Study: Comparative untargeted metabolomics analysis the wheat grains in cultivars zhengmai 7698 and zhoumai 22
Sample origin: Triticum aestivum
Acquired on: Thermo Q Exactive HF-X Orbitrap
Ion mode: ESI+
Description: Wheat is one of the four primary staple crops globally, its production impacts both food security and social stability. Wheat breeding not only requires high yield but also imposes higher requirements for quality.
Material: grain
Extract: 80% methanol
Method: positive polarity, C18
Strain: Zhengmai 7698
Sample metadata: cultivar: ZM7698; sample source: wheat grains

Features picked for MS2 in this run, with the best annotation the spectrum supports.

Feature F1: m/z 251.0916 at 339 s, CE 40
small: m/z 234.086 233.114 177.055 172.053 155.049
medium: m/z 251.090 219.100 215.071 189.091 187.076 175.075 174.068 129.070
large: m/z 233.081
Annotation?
Likely formula C13H14O5 ([M+H]+, ion C13H15O5+).
Peak formulas, by exact mass: 129.070 = C10H9+; 155.049 = C11H7O+; 174.068 = C11H10O2+•; 175.075 = C11H11O2+; 177.055 = C10H9O3+; 187.076 = C12H11O2+; 189.091 = C12H13O2+; 215.071 = C13H11O3+; 233.081 = C13H13O4+; 251.090 = C13H15O5+ (precursor)
Possible structures for C13H14O5 [M+H]+ (probability): Citrinin, CC1=C2C(=COC(C)C2C)C(=O)C(C(=O)O)=C1O: 0.35; something else: 0.65

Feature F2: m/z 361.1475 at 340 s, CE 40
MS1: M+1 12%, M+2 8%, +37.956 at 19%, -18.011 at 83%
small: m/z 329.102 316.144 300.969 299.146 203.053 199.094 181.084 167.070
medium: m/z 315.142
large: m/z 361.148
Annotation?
Likely formula C14H26O9 ([M+Na]+, ion C14H26NaO9+).
Peak formulas, by exact mass: 167.070 = C9H11O3+; 181.084 = C8H14NaO3+; 199.094 = C8H16NaO4+; 203.053 = C6H12NaO6+; 299.146 = C13H24NaO6+; 315.142 = C13H24NaO7+; 361.148 = C14H26NaO9+ (precursor)

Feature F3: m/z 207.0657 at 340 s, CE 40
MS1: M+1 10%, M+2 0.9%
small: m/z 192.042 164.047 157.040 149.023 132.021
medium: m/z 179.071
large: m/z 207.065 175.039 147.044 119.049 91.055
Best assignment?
Composition C11H11O4+; not identified further. Likely class: Cinnamic acids and derivatives.
Peak formulas, by exact mass: 91.055 = C7H7+; 119.049 = C8H7O+; 147.044 = C9H7O2+; 149.023 = C8H5O3+; 175.039 = C10H7O3+; 179.071 = C10H11O3+; 207.065 = C11H11O4+ (precursor)

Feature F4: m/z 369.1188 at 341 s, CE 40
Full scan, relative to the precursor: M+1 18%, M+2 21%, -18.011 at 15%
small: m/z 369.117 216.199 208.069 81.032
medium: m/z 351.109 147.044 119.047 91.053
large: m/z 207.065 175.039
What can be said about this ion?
Composition C17H21O9+; not identified further. Likely class: Cinnamic acids and derivatives.
Peak formulas, by exact mass: 147.044 = C9H7O2+; 175.039 = C10H7O3+; 207.065 = C11H11O4+; 351.109 = C17H19O8+; 369.117 = C17H21O9+ (precursor)

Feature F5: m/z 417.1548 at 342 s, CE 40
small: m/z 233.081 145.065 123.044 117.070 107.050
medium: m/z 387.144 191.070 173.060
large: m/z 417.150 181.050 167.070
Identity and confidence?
Composition C22H25O8+; not identified further.
Peak formulas, by exact mass: 107.050 = C7H7O+; 117.070 = C9H9+; 123.044 = C7H7O2+; 145.065 = C10H9O+; 167.070 = C9H11O3+; 173.060 = C11H9O2+; 181.050 = C9H9O4+; 191.070 = C11H11O3+; 233.081 = C13H13O4+; 387.144 = C21H23O7+
Possible structures for C22H26O9 [M+H-H2O]+ (probability): Ciwujiatone, COc1cc(C(=O)C2COC(c3cc(OC)c(O)c(OC)c3)C2CO)cc(OC)c1O: 0.34; something else: 0.66

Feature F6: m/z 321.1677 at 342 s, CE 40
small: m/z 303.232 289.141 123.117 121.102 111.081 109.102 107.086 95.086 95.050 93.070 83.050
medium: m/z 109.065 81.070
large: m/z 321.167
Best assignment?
Likely formula C16H26O5 ([M+Na]+, ion C16H26NaO5+).
Peak formulas, by exact mass: 81.070 = C6H9+; 83.050 = C5H7O+; 93.070 = C7H9+; 95.050 = C6H7O+; 95.086 = C7H11+; 107.086 = C8H11+; 109.065 = C7H9O+; 109.102 = C8H13+; 111.081 = C7H11O+; 121.102 = C9H13+; 123.117 = C9H15+; 289.141 = C15H22NaO4+; 321.167 = C16H26NaO5+ (precursor)

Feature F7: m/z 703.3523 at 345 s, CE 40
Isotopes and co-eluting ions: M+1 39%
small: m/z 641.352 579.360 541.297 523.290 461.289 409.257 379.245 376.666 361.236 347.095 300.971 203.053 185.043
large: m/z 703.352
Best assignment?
Unknown.

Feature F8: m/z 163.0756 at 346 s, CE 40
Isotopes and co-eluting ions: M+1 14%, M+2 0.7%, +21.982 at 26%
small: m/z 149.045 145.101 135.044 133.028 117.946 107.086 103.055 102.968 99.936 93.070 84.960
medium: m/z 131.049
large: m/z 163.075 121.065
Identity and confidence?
Composition C10H11O2+; not identified further.
Peak formulas, by exact mass: 93.070 = C7H9+; 103.055 = C8H7+; 107.086 = C8H11+; 121.065 = C8H9O+; 131.049 = C9H7O+; 133.028 = C8H5O2+; 135.044 = C8H7O2+; 163.075 = C10H11O2+ (precursor)

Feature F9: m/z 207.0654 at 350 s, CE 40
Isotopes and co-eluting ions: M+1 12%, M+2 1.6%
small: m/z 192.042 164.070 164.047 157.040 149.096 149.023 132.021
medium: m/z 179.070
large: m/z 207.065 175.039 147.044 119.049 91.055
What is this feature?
Composition C11H11O4+; not identified further. Likely class: Cinnamic acids and derivatives.
Peak formulas, by exact mass: 91.055 = C7H7+; 119.049 = C8H7O+; 147.044 = C9H7O2+; 149.023 = C8H5O3+; 175.039 = C10H7O3+; 179.070 = C10H11O3+; 207.065 = C11H11O4+ (precursor)

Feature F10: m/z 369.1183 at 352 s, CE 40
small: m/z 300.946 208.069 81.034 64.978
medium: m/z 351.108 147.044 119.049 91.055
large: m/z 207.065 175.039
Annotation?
Composition C17H21O9+; not identified further. Likely class: Cinnamic acids and derivatives.
Peak formulas, by exact mass: 81.034 = C5H5O+; 91.055 = C7H7+; 119.049 = C8H7O+; 147.044 = C9H7O2+; 175.039 = C10H7O3+; 207.065 = C11H11O4+; 351.108 = C17H19O8+

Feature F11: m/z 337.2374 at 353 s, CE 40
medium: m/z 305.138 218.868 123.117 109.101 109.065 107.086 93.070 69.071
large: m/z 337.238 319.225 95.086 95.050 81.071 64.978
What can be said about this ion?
Composition C20H33O4+; not identified further.
Peak formulas, by exact mass: 69.071 = C5H9+; 81.071 = C6H9+; 93.070 = C7H9+; 95.050 = C6H7O+; 95.086 = C7H11+; 107.086 = C8H11+; 109.065 = C7H9O+; 109.101 = C8H13+; 123.117 = C9H15+; 337.238 = C20H33O4+ (precursor)

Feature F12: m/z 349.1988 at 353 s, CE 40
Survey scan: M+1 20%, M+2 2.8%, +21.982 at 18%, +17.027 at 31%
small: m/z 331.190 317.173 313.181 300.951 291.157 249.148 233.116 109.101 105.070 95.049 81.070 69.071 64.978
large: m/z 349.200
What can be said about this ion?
Likely formula C18H30O5 ([M+Na]+, ion C18H30NaO5+).
Peak formulas, by exact mass: 69.071 = C5H9+; 81.070 = C6H9+; 95.049 = C6H7O+; 105.070 = C8H9+; 109.101 = C8H13+; 233.116 = C12H18NaO3+; 249.148 = C13H22NaO3+; 291.157 = C15H24NaO4+; 317.173 = C17H26NaO4+; 331.190 = C18H28NaO4+; 349.200 = C18H30NaO5+ (precursor)
